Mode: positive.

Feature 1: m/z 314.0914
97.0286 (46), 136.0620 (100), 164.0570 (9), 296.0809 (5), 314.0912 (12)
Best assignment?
Putatively 5'-Deoxy-5'-(methylsulfinyl)adenosine (C11H15N5O4S, [M+H]+): CS(=O)CC1OC(n2cnc3c(N)ncnc32)C(O)C1O Regioisomers cannot be ruled out by MS2. tR 122 s.
Annotated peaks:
  97.0286 C5H5O2+
  136.0620 C5H6N5+ protonated adenine
  164.0570 C6H6N5O+
  314.0912 precursor

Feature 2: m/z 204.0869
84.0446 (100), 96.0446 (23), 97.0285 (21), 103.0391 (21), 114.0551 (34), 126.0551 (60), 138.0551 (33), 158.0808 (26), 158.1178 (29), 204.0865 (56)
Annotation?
Ion formula C8H14NO5+; adduct and structure open. Estimated probability 1.00. tR 125 s.
Annotated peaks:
  84.0446 C4H6NO+
  96.0446 C5H6NO+
  97.0285 C5H5O2+
  103.0391 C4H7O3+
  114.0551 C5H8NO2+
  126.0551 C6H8NO2+
  138.0551 C7H8NO2+
  158.0808 C7H12NO3+
  204.0865 precursor

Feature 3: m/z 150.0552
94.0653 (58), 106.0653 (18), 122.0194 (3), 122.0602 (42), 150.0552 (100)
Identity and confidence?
Ion formula C8H8NO2+; adduct and structure open. Likely class: Pyridines and derivatives. Estimated probability 1.00. tR 126 s.
Annotated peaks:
  94.0653 C6H8N+
  106.0653 C7H8N+
  122.0602 C7H8NO+
  150.0552 precursor
Ranked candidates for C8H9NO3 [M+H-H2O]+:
  Pyridoxal, Cc1ncc(CO)c(C=O)c1O, p=0.30
  none of these, p=0.70

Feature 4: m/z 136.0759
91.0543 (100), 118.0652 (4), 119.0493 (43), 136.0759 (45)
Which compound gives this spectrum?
Ion formula C8H10NO+; adduct and structure open. Possibly formed in the source. Estimated probability 1.00. tR 122 s.
Annotated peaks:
  91.0543 C7H7+
  118.0652 C8H8N+
  119.0493 C8H7O+
  136.0759 precursor

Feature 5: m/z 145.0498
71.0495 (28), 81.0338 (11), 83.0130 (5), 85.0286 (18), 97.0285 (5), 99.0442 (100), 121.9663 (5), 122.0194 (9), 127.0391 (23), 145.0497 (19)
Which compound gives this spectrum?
Ion formula C6H9O4+; adduct and structure open. Estimated probability 1.00. tR 123 s.
Annotated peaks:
  71.0495 C4H7O+
  81.0338 C5H5O+
  83.0130 C4H3O2+
  85.0286 C4H5O2+
  97.0285 C5H5O2+
  99.0442 C5H7O2+
  127.0391 C6H7O3+
  145.0497 precursor

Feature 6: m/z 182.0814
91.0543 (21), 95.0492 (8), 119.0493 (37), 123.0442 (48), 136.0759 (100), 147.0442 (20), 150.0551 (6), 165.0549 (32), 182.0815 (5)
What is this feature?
Ion formula C9H12NO3+; adduct and structure open. Likely class: Carboxylic acids and derivatives. Estimated probability 1.00. tR 127 s.
Annotated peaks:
  91.0543 C7H7+
  95.0492 C6H7O+
  119.0493 C8H7O+
  123.0442 C7H7O2+
  136.0759 C8H10NO+
  147.0442 C9H7O2+
  150.0551 C8H8NO2+
  165.0549 C9H9O3+
  182.0815 precursor

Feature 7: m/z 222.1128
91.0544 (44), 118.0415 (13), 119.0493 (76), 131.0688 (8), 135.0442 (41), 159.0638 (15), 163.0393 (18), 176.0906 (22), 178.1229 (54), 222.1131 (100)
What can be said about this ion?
Ion formula C12H16NO3+; adduct and structure open. Estimated probability 1.00. tR 120 s.
Annotated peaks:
  91.0544 C7H7+
  118.0415 C8H6O+•
  119.0493 C8H7O+
  135.0442 C8H7O2+
  163.0393 C9H7O3+
  178.1229 C11H16NO+
  222.1131 precursor

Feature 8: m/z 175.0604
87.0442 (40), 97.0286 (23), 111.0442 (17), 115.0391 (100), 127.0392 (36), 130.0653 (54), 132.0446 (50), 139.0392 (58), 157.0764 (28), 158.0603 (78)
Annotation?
Ion formula C7H11O5+; adduct and structure open. Estimated probability 1.00. tR 123 s.
Annotated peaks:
  87.0442 C4H7O2+
  97.0286 C5H5O2+
  111.0442 C6H7O2+
  115.0391 C5H7O3+
  127.0392 C6H7O3+
  139.0392 C7H7O3+

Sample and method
Organism listed for the study: Solanum lycopersicum
Acquired on: Q Exactive
Study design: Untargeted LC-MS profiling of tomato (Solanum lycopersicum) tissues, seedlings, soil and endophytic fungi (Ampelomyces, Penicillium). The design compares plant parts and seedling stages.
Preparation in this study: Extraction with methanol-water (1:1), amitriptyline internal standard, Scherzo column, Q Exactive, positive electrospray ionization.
Material: soil
Method: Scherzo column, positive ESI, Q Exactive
Extract: methanol-water (1:1)
Dataset: Tomato Endophyte Positive Mode
Tags: Tomato, Endophyte
